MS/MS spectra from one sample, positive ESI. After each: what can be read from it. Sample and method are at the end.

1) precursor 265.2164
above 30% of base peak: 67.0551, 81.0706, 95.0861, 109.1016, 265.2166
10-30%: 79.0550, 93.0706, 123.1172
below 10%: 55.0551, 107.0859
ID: Composition C17H29O2+; not identified further. Energy setting: 27.5.
Peaks: m/z 265.2166 precursor; m/z 123.1172 C9H15+; m/z 109.1016 C8H13+; m/z 107.0859 C8H11+; m/z 95.0861 C7H11+; m/z 93.0706 C7H9+; m/z 81.0706 C6H9+; m/z 79.0550 C6H7+; m/z 67.0551 C5H7+; m/z 55.0551 C4H7+

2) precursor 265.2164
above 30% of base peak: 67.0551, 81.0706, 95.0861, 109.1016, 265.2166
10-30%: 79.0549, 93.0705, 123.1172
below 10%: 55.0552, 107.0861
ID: Composition C17H29O2+; not identified further. Likely class: Fatty Acyls. Energy setting: 27.5.
Peaks: m/z 265.2166 precursor; m/z 123.1172 C9H15+; m/z 109.1016 C8H13+; m/z 107.0861 C8H11+; m/z 95.0861 C7H11+; m/z 93.0705 C7H9+; m/z 81.0706 C6H9+; m/z 79.0549 C6H7+; m/z 67.0551 C5H7+; m/z 55.0552 C4H7+

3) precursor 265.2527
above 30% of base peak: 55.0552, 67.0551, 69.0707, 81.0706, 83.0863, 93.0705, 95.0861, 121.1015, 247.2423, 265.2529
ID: Ion C18H33O+, likely [M+H-H2O]+ of C18H34O2; structure open. Energy setting: 27.5.
Peaks: m/z 265.2529 precursor; m/z 247.2423 C18H31+; m/z 121.1015 C9H13+; m/z 95.0861 C7H11+; m/z 93.0705 C7H9+; m/z 83.0863 C6H11+; m/z 81.0706 C6H9+; m/z 69.0707 C5H9+; m/z 67.0551 C5H7+; m/z 55.0552 C4H7+

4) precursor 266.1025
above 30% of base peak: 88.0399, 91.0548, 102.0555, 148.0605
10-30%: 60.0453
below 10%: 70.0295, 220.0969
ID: Ion C13H16NO5+, likely [M+H]+ of C13H15NO5; structure open. Likely class: Carboxylic acids and derivatives. Energy setting: 27.5.
Peaks: m/z 220.0969 C12H14NO3+; m/z 148.0605 C5H10NO4+; m/z 102.0555 C4H8NO2+; m/z 91.0548 C7H7+; m/z 88.0399 C3H6NO2+; m/z 70.0295 C3H4NO+; m/z 60.0453 C2H6NO+

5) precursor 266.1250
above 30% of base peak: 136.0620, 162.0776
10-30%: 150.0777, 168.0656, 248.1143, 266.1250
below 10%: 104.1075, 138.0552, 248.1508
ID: Ion C11H16N5O3+, likely [M+H]+ of C11H15N5O3; structure open. Energy setting: 27.5.
Peaks: m/z 266.1250 precursor; m/z 248.1143 C11H14N5O2+; m/z 168.0656 C8H10NO3+; m/z 162.0776 C7H8N5+; m/z 150.0777 C6H8N5+; m/z 138.0552 C7H8NO2+; m/z 136.0620 C5H6N5+

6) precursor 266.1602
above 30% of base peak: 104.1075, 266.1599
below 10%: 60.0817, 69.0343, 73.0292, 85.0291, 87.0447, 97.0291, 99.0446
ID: Ion C11H24NO6+, likely [M]+ of C11H24NO6; structure open. Likely class: Organooxygen compounds. Energy setting: 27.5.
Peaks: m/z 266.1599 precursor; m/z 104.1075 C5H14NO+; m/z 99.0446 C5H7O2+; m/z 97.0291 C5H5O2+; m/z 87.0447 C4H7O2+; m/z 85.0291 C4H5O2+; m/z 73.0292 C3H5O2+; m/z 69.0343 C4H5O+; m/z 60.0817 C3H10N+
Candidates for C11H24NO6 [M]+, with the chance of each: C[N+](C)(C)CCOC1OC(CO)C(O)C(O)C1O (45%); C[N+](C)(C)CCOCC1OC(O)C(O)C(O)C1O (19%); other (36%)

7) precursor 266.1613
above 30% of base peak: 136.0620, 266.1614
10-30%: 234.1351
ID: Ion C12H20N5O2+, likely [M+H]+ of C12H19N5O2; structure open. Energy setting: 27.5.
Peaks: m/z 266.1614 precursor; m/z 234.1351 C11H16N5O+; m/z 136.0620 C5H6N5+

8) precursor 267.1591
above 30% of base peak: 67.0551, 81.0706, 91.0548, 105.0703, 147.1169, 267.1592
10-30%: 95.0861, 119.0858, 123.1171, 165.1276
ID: Composition C15H23O4+; not identified further. Energy setting: 27.5.
Peaks: m/z 267.1592 precursor; m/z 165.1276 C11H17O+; m/z 147.1169 C11H15+; m/z 123.1171 C9H15+; m/z 119.0858 C9H11+; m/z 105.0703 C8H9+; m/z 95.0861 C7H11+; m/z 91.0548 C7H7+; m/z 81.0706 C6H9+; m/z 67.0551 C5H7+

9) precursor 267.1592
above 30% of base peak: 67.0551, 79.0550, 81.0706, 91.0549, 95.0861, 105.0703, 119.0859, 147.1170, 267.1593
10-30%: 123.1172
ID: Composition C15H23O4+; not identified further. Energy setting: 27.5.
Peaks: m/z 267.1593 precursor; m/z 147.1170 C11H15+; m/z 123.1172 C9H15+; m/z 119.0859 C9H11+; m/z 105.0703 C8H9+; m/z 95.0861 C7H11+; m/z 91.0549 C7H7+; m/z 81.0706 C6H9+; m/z 79.0550 C6H7+; m/z 67.0551 C5H7+

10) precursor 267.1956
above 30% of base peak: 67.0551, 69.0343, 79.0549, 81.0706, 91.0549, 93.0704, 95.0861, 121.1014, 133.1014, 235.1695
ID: Ion C16H27O3+, likely [M+H]+ of C16H26O3; structure open. Energy setting: 27.5.
Peaks: m/z 235.1695 C15H23O2+; m/z 133.1014 C10H13+; m/z 121.1014 C9H13+; m/z 95.0861 C7H11+; m/z 93.0704 C7H9+; m/z 91.0549 C7H7+; m/z 81.0706 C6H9+; m/z 79.0549 C6H7+; m/z 69.0343 C4H5O+; m/z 67.0551 C5H7+

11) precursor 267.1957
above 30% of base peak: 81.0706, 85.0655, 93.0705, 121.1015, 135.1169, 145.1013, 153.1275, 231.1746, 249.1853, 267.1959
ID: Composition C16H27O3+; not identified further. Energy setting: 27.5.
Peaks: m/z 267.1959 precursor; m/z 249.1853 C16H25O2+; m/z 231.1746 C16H23O+; m/z 153.1275 C10H17O+; m/z 145.1013 C11H13+; m/z 135.1169 C10H15+; m/z 121.1015 C9H13+; m/z 93.0705 C7H9+; m/z 85.0655 C5H9O+; m/z 81.0706 C6H9+

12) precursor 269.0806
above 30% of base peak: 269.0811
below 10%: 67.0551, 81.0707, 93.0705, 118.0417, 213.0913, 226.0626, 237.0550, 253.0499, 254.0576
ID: Formula C16H12O4, ion [M+H]+. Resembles Formononetin (COc1ccc(-c2coc3cc(O)ccc3c2=O)cc1) but not peak for peak; possibly an isomer. Energy setting: 27.5.
Peaks: m/z 269.0811 precursor; m/z 254.0576 C15H10O4+•; m/z 253.0499 C15H9O4+; m/z 237.0550 C15H9O3+; m/z 226.0626 C14H10O3+•; m/z 213.0913 C14H13O2+; m/z 118.0417 C8H6O+•

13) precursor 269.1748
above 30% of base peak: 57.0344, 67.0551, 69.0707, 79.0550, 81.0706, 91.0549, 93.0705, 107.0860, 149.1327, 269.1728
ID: Composition C15H25O4+; not identified further. Energy setting: 27.5.
Peaks: m/z 269.1728 precursor; m/z 149.1327 C11H17+; m/z 107.0860 C8H11+; m/z 93.0705 C7H9+; m/z 91.0549 C7H7+; m/z 81.0706 C6H9+; m/z 79.0550 C6H7+; m/z 69.0707 C5H9+; m/z 67.0551 C5H7+; m/z 57.0344 C3H5O+

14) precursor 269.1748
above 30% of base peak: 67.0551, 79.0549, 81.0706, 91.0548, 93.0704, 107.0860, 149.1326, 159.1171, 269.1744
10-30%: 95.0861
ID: Composition C15H25O4+; not identified further. Energy setting: 27.5.
Peaks: m/z 269.1744 precursor; m/z 159.1171 C12H15+; m/z 149.1326 C11H17+; m/z 107.0860 C8H11+; m/z 95.0861 C7H11+; m/z 93.0704 C7H9+; m/z 91.0548 C7H7+; m/z 81.0706 C6H9+; m/z 79.0549 C6H7+; m/z 67.0551 C5H7+

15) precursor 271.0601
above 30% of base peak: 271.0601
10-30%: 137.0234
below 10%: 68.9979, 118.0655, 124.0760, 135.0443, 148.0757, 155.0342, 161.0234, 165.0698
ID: Composition C15H11O5+; not identified further. Energy setting: 27.5.
Peaks: m/z 271.0601 precursor; m/z 165.0698 C13H9+; m/z 161.0234 C9H5O3+; m/z 155.0342 C7H7O4+; m/z 137.0234 C7H5O3+; m/z 135.0443 C8H7O2+; m/z 68.9979 C3HO2+

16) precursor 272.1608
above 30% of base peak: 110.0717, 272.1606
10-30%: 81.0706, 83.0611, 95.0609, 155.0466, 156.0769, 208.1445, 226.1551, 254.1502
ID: Ion C12H22N3O4+, likely [M+H]+ of C12H21N3O4; structure open. Energy setting: 27.5.
Peaks: m/z 272.1606 precursor; m/z 254.1502 C12H20N3O3+; m/z 226.1551 C11H20N3O2+; m/z 208.1445 C11H18N3O+; m/z 156.0769 C6H10N3O2+; m/z 110.0717 C5H8N3+; m/z 95.0609 C5H7N2+; m/z 83.0611 C4H7N2+; m/z 81.0706 C6H9+

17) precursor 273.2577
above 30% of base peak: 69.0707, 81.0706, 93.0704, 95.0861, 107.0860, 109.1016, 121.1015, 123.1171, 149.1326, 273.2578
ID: Composition C20H33+; not identified further. Energy setting: 27.5.
Peaks: m/z 273.2578 precursor; m/z 149.1326 C11H17+; m/z 123.1171 C9H15+; m/z 121.1015 C9H13+; m/z 109.1016 C8H13+; m/z 107.0860 C8H11+; m/z 95.0861 C7H11+; m/z 93.0704 C7H9+; m/z 81.0706 C6H9+; m/z 69.0707 C5H9+

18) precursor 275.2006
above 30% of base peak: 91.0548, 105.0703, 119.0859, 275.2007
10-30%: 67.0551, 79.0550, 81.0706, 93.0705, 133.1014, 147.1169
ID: Composition C18H27O2+; not identified further. Energy setting: 27.5.
Peaks: m/z 275.2007 precursor; m/z 147.1169 C11H15+; m/z 133.1014 C10H13+; m/z 119.0859 C9H11+; m/z 105.0703 C8H9+; m/z 93.0705 C7H9+; m/z 91.0548 C7H7+; m/z 81.0706 C6H9+; m/z 79.0550 C6H7+; m/z 67.0551 C5H7+

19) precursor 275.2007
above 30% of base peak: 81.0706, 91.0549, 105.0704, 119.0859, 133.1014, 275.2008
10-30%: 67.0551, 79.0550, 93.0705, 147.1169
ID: Composition C18H27O2+; not identified further. Energy setting: 27.5.
Peaks: m/z 275.2008 precursor; m/z 147.1169 C11H15+; m/z 133.1014 C10H13+; m/z 119.0859 C9H11+; m/z 105.0704 C8H9+; m/z 93.0705 C7H9+; m/z 91.0549 C7H7+; m/z 81.0706 C6H9+; m/z 79.0550 C6H7+; m/z 67.0551 C5H7+

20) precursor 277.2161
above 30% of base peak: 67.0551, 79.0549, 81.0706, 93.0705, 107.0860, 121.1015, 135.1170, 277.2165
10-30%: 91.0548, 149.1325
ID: Composition C18H29O2+; not identified further. Energy setting: 27.5.
Peaks: m/z 277.2165 precursor; m/z 149.1325 C11H17+; m/z 135.1170 C10H15+; m/z 121.1015 C9H13+; m/z 107.0860 C8H11+; m/z 93.0705 C7H9+; m/z 91.0548 C7H7+; m/z 81.0706 C6H9+; m/z 79.0549 C6H7+; m/z 67.0551 C5H7+

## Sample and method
Study organism: Pterocarpus macrocarpus
Mass spectrometer: Q Exactive
Dataset: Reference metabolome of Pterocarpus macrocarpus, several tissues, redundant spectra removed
